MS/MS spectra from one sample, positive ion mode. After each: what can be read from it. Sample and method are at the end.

{"spectrum_id": "S1", "charge_state": "1+", "selected_ion_mz": 444.1862, "mzs": [50.952, 63.889, 122.869, 125.060, 127.075, 137.060, 152.021, 161.059, 169.921, 178.227, 203.070, 233.117, 251.128, 268.052, 271.004, 297.910, 313.267, 319.140, 332.729, 349.191, 354.030, 365.067, 373.819, 402.856, 415.123, 439.841], "intensities": [2, 2, 2, 7, 3, 100, 3, 8, 3, 6, 4, 5, 11, 3, 3, 3, 3, 25, 2, 3, 2, 5, 3, 3, 3, 4], "ion": ["", "", "", "C7H9O2+", "", "C8H9O2+", "", "C10H9O2+", "", "", "C12H11O3+", "C14H17O3+", "C14H19O4+", "", "", "", "", "C14H23O8+", "", "", "", "", "", "", "", ""]}
Ion C20H30NO10+, likely [M+NH4]+ of C20H26O10; structure open. Collision energy 25.

{"spectrum_id": "S2", "charge_state": "1+", "selected_ion_mz": 444.1862, "mzs": [61.040, 125.060, 136.848, 137.060, 143.089, 161.059, 178.227, 178.968, 233.117, 251.129, 276.134, 290.781, 307.768, 319.140, 327.248, 350.677, 351.801, 371.216, 439.842], "intensities": [2, 4, 2, 100, 3, 5, 7, 3, 4, 3, 3, 3, 2, 33, 3, 3, 3, 3, 3], "ion": ["", "C7H9O2+", "", "C8H9O2+", "", "C10H9O2+", "", "", "", "", "", "", "", "C14H23O8+", "", "", "", "", ""]}
Ion C20H30NO10+, likely [M+NH4]+ of C20H26O10; structure open. Likely class: Organooxygen compounds. Collision energy 30.

{"spectrum_id": "S3", "charge_state": "1+", "selected_ion_mz": 444.1865, "mzs": [60.011, 70.055, 80.948, 125.060, 127.076, 137.060, 149.150, 161.059, 191.105, 191.167, 203.070, 233.117, 246.764, 259.107, 276.134, 301.130, 316.672, 319.140, 423.305], "intensities": [1, 2, 2, 6, 2, 100, 1, 3, 1, 1, 2, 3, 2, 3, 5, 3, 2, 10, 2], "ion": ["", "", "", "C7H9O2+", "", "C8H9O2+", "", "", "", "", "", "", "", "", "", "", "", "C14H23O8+", ""]}
Ion C20H30NO10+, likely [M+NH4]+ of C20H26O10; structure open. Likely class: Organooxygen compounds. Collision energy 40.

{"spectrum_id": "S4", "charge_state": "1+", "selected_ion_mz": 444.1866, "mzs": [74.077, 79.047, 93.941, 125.060, 127.075, 137.060, 161.059, 178.225, 203.070, 208.044, 223.240, 233.117, 239.265, 251.128, 265.089, 306.823, 312.348, 319.140, 324.897, 365.068, 382.211], "intensities": [3, 2, 1, 8, 3, 100, 7, 5, 4, 1, 2, 8, 3, 8, 3, 2, 3, 28, 3, 4, 3], "ion": ["", "", "", "C7H9O2+", "", "C8H9O2+", "C10H9O2+", "", "", "", "", "C14H17O3+", "", "C14H19O4+", "", "", "", "", "", "", ""]}
Ion C20H30NO10+, likely [M+NH4]+ of C20H26O10; structure open. Collision energy 25.

{"spectrum_id": "S5", "charge_state": "1+", "selected_ion_mz": 444.1867, "mzs": [62.003, 125.060, 137.060, 161.059, 193.961, 203.070, 204.865, 222.267, 233.117, 233.153, 247.245, 251.128, 251.163, 255.210, 259.314, 275.128, 277.070, 295.079, 298.913, 317.139, 319.140, 365.069, 373.129, 383.079, 391.139, 428.208, 444.186], "intensities": [2, 8, 87, 12, 2, 5, 2, 2, 10, 3, 2, 100, 3, 1, 2, 4, 6, 3, 2, 4, 13, 7, 4, 4, 4, 2, 9], "ion": ["", "C7H9O2+", "C8H9O2+", "C10H9O2+", "", "", "", "", "C14H17O3+", "", "", "C14H19O4+", "", "", "", "", "", "", "", "C18H21O5+", "C14H23O8+", "", "", "", "C20H23O8+ (2 H2O + NH3 lost)", "", "precursor"]}
Ion C20H30NO10+, likely [M+NH4]+ of C20H26O10; structure open. Likely class: Organooxygen compounds. Collision energy 15.

{"spectrum_id": "S6", "charge_state": "1+", "selected_ion_mz": 444.1869, "mzs": [56.949, 61.972, 104.143, 125.060, 131.053, 137.060, 141.898, 149.833, 161.059, 203.070, 216.983, 233.117, 246.289, 251.128, 251.162, 275.128, 309.961, 317.138, 319.140, 337.085, 341.671, 377.049, 415.479, 444.185], "intensities": [3, 4, 5, 9, 3, 93, 5, 4, 13, 9, 5, 12, 5, 100, 5, 9, 3, 6, 16, 3, 6, 5, 8, 12], "ion": ["", "", "", "C7H9O2+", "", "C8H9O2+", "", "", "C10H9O2+", "C12H11O3+", "", "C14H17O3+", "", "C14H19O4+", "", "C16H19O4+", "", "C18H21O5+", "", "", "", "", "", "precursor"]}
Ion C20H30NO10+, likely [M+NH4]+ of C20H26O10; structure open. Likely class: Organooxygen compounds. Collision energy 15.

{"spectrum_id": "S7", "charge_state": "1+", "selected_ion_mz": 444.1870, "mzs": [52.977, 66.011, 114.066, 124.992, 125.060, 125.085, 127.075, 137.060, 161.060, 182.973, 197.081, 203.070, 208.014, 233.118, 251.105, 251.128, 268.160, 280.076, 295.082, 319.141, 344.881, 346.750, 365.069, 373.130, 383.079, 386.439, 404.119, 439.844, 444.186], "intensities": [1, 2, 3, 1, 4, 1, 2, 100, 8, 2, 3, 4, 2, 12, 2, 37, 3, 2, 4, 3, 2, 3, 8, 2, 3, 2, 2, 3, 3], "ion": ["", "", "", "", "", "", "", "C8H9O2+", "C10H9O2+", "", "", "C12H11O3+", "", "C14H17O3+", "", "C14H19O4+", "", "", "", "", "", "", "", "", "", "", "", "", "precursor"]}
Ion C20H30NO10+, likely [M+NH4]+ of C20H26O10; structure open. Likely class: Organooxygen compounds. Collision energy 20.

{"spectrum_id": "S8", "charge_state": "1+", "selected_ion_mz": 444.1870, "mzs": [51.936, 62.917, 122.916, 125.060, 127.056, 137.060, 203.071, 208.014, 233.118, 251.130, 277.070, 315.128, 319.140, 328.110, 350.044, 368.433, 407.851, 424.492], "intensities": [3, 6, 6, 6, 6, 100, 7, 6, 9, 6, 5, 5, 45, 6, 6, 5, 7, 5], "ion": ["", "", "", "C7H9O2+", "", "C8H9O2+", "C12H11O3+", "", "C14H17O3+", "", "", "C11H23O10+", "C14H23O8+", "", "", "", "", ""]}
Ion C20H30NO10+, likely [M+NH4]+ of C20H26O10; structure open. Likely class: Organooxygen compounds. Collision energy 30.

{"spectrum_id": "S9", "charge_state": "1+", "selected_ion_mz": 444.1871, "mzs": [64.016, 88.044, 88.908, 97.871, 109.063, 125.060, 127.075, 128.860, 137.060, 152.130, 161.060, 203.070, 233.080, 233.117, 251.128, 319.141, 329.937, 356.793, 365.070, 438.404], "intensities": [2, 3, 2, 3, 2, 6, 3, 2, 100, 3, 5, 4, 4, 7, 4, 10, 3, 3, 4, 2], "ion": ["", "", "", "", "", "C7H9O2+", "", "", "C8H9O2+", "", "C10H9O2+", "C12H11O3+", "", "C14H17O3+", "", "", "", "", "", ""]}
Ion C20H30NO10+, likely [M+NH4]+ of C20H26O10; structure open. Likely class: Organooxygen compounds. Collision energy 30.

{"spectrum_id": "S10", "charge_state": "1+", "selected_ion_mz": 444.1872, "mzs": [52.923, 81.100, 137.060, 161.060, 165.805, 167.025, 233.118, 239.265, 247.202, 251.128, 263.860, 277.071, 345.935, 357.050, 444.185], "intensities": [3, 3, 95, 9, 3, 4, 10, 6, 4, 100, 5, 8, 6, 4, 13], "ion": ["", "", "C8H9O2+", "C10H9O2+", "", "", "C14H17O3+", "", "", "C14H19O4+", "", "", "", "", "precursor"]}
Ion C20H30NO10+, likely [M+NH4]+ of C20H26O10; structure open. Collision energy 15.

{"spectrum_id": "S11", "charge_state": "1+", "selected_ion_mz": 444.1872, "mzs": [74.948, 74.966, 91.023, 125.060, 137.060, 150.145, 161.060, 203.801, 233.117, 251.128, 277.070, 319.140, 389.120, 417.931, 437.204, 444.187], "intensities": [3, 2, 2, 6, 100, 2, 6, 4, 10, 31, 3, 25, 2, 3, 3, 5], "ion": ["", "", "", "C7H9O2+", "C8H9O2+", "", "C10H9O2+", "", "C14H17O3+", "C14H19O4+", "", "C14H23O8+", "", "", "", "precursor"]}
Ion C20H30NO10+, likely [M+NH4]+ of C20H26O10; structure open. Likely class: Organooxygen compounds. Collision energy 20.

{"spectrum_id": "S12", "charge_state": "1+", "selected_ion_mz": 444.1872, "mzs": [80.052, 92.029, 110.856, 125.060, 127.075, 137.060, 161.059, 203.070, 211.935, 233.117, 251.128, 277.071, 319.140, 358.816, 378.193, 406.019, 435.679, 444.185], "intensities": [2, 3, 3, 7, 3, 100, 7, 3, 3, 11, 40, 4, 7, 3, 3, 3, 3, 4], "ion": ["", "", "", "C7H9O2+", "", "C8H9O2+", "C10H9O2+", "", "", "C14H17O3+", "C14H19O4+", "", "C14H23O8+", "", "", "", "", "precursor"]}
Ion C20H30NO10+, likely [M+NH4]+ of C20H26O10; structure open. Likely class: Organooxygen compounds. Collision energy 20.

{"spectrum_id": "S13", "charge_state": "1+", "selected_ion_mz": 444.1873, "mzs": [68.029, 125.060, 137.060, 161.060, 208.014, 233.118, 251.128, 257.718, 268.146, 268.161, 277.071, 303.974, 310.064, 319.140, 336.937, 365.070, 384.017, 420.773], "intensities": [1, 7, 100, 6, 3, 10, 7, 3, 3, 2, 3, 3, 2, 17, 3, 4, 3, 2], "ion": ["", "C7H9O2+", "C8H9O2+", "C10H9O2+", "", "C14H17O3+", "C14H19O4+", "", "", "", "", "", "", "", "", "", "", ""]}
Ion C20H30NO10+, likely [M+NH4]+ of C20H26O10; structure open. Collision energy 25.

{"spectrum_id": "S14", "charge_state": "1+", "selected_ion_mz": 444.1874, "mzs": [89.869, 93.913, 125.060, 137.060, 144.086, 161.060, 212.136, 231.771, 251.128, 275.128, 294.088, 295.081, 317.139, 365.069, 366.105, 373.127, 391.140, 397.489, 444.186], "intensities": [2, 4, 5, 32, 3, 6, 3, 4, 100, 7, 4, 4, 6, 4, 3, 4, 5, 4, 25], "ion": ["", "", "C7H9O2+", "C8H9O2+", "", "C10H9O2+", "", "", "C14H19O4+", "C16H19O4+", "", "C14H15O7+", "C18H21O5+", "", "", "", "C20H23O8+ (2 H2O + NH3 lost)", "", "precursor"]}
Ion C20H30NO10+, likely [M+NH4]+ of C20H26O10; structure open. Likely class: Organooxygen compounds. Collision energy 10.

{"spectrum_id": "S15", "charge_state": "1+", "selected_ion_mz": 444.1874, "mzs": [73.102, 137.060, 156.131, 161.060, 165.901, 176.156, 233.117, 235.088, 239.005, 239.019, 251.128, 310.760, 317.138, 320.317, 343.831, 391.139, 424.198, 444.186], "intensities": [4, 27, 4, 5, 3, 2, 10, 3, 3, 3, 100, 4, 5, 3, 4, 7, 3, 26], "ion": ["", "C8H9O2+", "", "C10H9O2+", "", "", "C14H17O3+", "", "", "", "C14H19O4+", "", "C18H21O5+", "", "", "C20H23O8+ (2 H2O + NH3 lost)", "", "precursor"]}
Ion C20H30NO10+, likely [M+NH4]+ of C20H26O10; structure open. Collision energy 10.

{"spectrum_id": "S16", "charge_state": "1+", "selected_ion_mz": 444.1876, "mzs": [58.029, 64.986, 70.901, 78.052, 125.060, 129.104, 137.060, 161.060, 174.954, 199.914, 233.118, 242.830, 251.128, 275.127, 317.138, 340.877, 377.913, 431.368, 444.186], "intensities": [2, 3, 4, 4, 4, 4, 37, 11, 4, 3, 7, 3, 100, 7, 6, 4, 2, 4, 33], "ion": ["", "", "", "", "", "", "C8H9O2+", "C10H9O2+", "", "", "C14H17O3+", "", "C14H19O4+", "C16H19O4+", "C18H21O5+", "", "", "", "precursor"]}
Ion C20H30NO10+, likely [M+NH4]+ of C20H26O10; structure open. Likely class: Organooxygen compounds. Collision energy 10.

{"spectrum_id": "S17", "charge_state": "1+", "selected_ion_mz": 464.1093, "mzs": [156.980, 174.990, 175.994, 186.009, 188.025, 204.019, 206.035, 224.046, 242.072, 244.087, 248.046, 260.046, 262.098, 286.098, 288.077, 306.088, 314.093, 318.051, 330.088, 334.015, 336.062, 348.099, 358.083, 364.057, 374.114, 376.094, 377.117, 386.172, 400.093, 402.110, 418.104, 420.123, 420.159, 441.126, 446.099, 464.111], "intensities": [4, 23, 7, 4, 8, 8, 13, 8, 8, 56, 3, 5, 9, 4, 100, 30, 17, 32, 3, 3, 19, 6, 8, 5, 9, 3, 3, 3, 3, 22, 7, 7, 2, 4, 24, 9], "ion": ["", "", "", "", "", "", "", "", "", "C16H10N3+", "", "", "C16H12N3O+", "C18H12N3O+", "C17H10N3O2+", "C17H12N3O3+", "C19H12N3O2+", "", "", "", "C17H10N3O5+", "C19H14N3O4+", "C20H12N3O4+", "C18H10N3O6+", "C21H16N3O4+ (C2H2O4 lost)", "", "", "", "", "C22H16N3O5+ (CH2O3 lost)", "C22H16N3O6+ (CH2O2 lost)", "", "", "", "C23H16N3O7+ (H2O lost)", "precursor"]}
The ion is best explained as C23H18N3O8+. Collision energy 25.

{"spectrum_id": "S18", "charge_state": "1+", "selected_ion_mz": 464.1093, "mzs": [75.921, 109.844, 125.996, 174.990, 178.226, 191.048, 192.986, 235.169, 244.087, 252.055, 262.097, 268.936, 270.067, 275.171, 288.077, 288.160, 306.087, 314.092, 330.087, 334.014, 335.236, 342.087, 348.098, 358.083, 360.098, 364.058, 374.074, 374.115, 376.092, 384.090, 402.110, 418.104, 446.098, 461.672, 464.109], "intensities": [3, 2, 3, 7, 10, 3, 3, 5, 22, 5, 8, 4, 6, 4, 100, 10, 46, 7, 15, 10, 4, 5, 8, 5, 5, 5, 4, 4, 5, 5, 17, 9, 19, 4, 19], "ion": ["", "", "", "", "", "", "", "", "C16H10N3+", "", "", "", "", "", "C17H10N3O2+", "", "C17H12N3O3+", "C19H12N3O2+", "C19H12N3O3+", "", "", "C20H12N3O3+", "C19H14N3O4+", "C20H12N3O4+", "C20H14N3O4+", "C18H10N3O6+", "", "C21H16N3O4+ (C2H2O4 lost)", "", "", "C22H16N3O5+ (CH2O3 lost)", "C22H16N3O6+ (CH2O2 lost)", "C23H16N3O7+ (H2O lost)", "", "precursor"]}
Tentative composition C23H18N3O8+. Collision energy 20.

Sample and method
Study organism: Homo sapiens
Study: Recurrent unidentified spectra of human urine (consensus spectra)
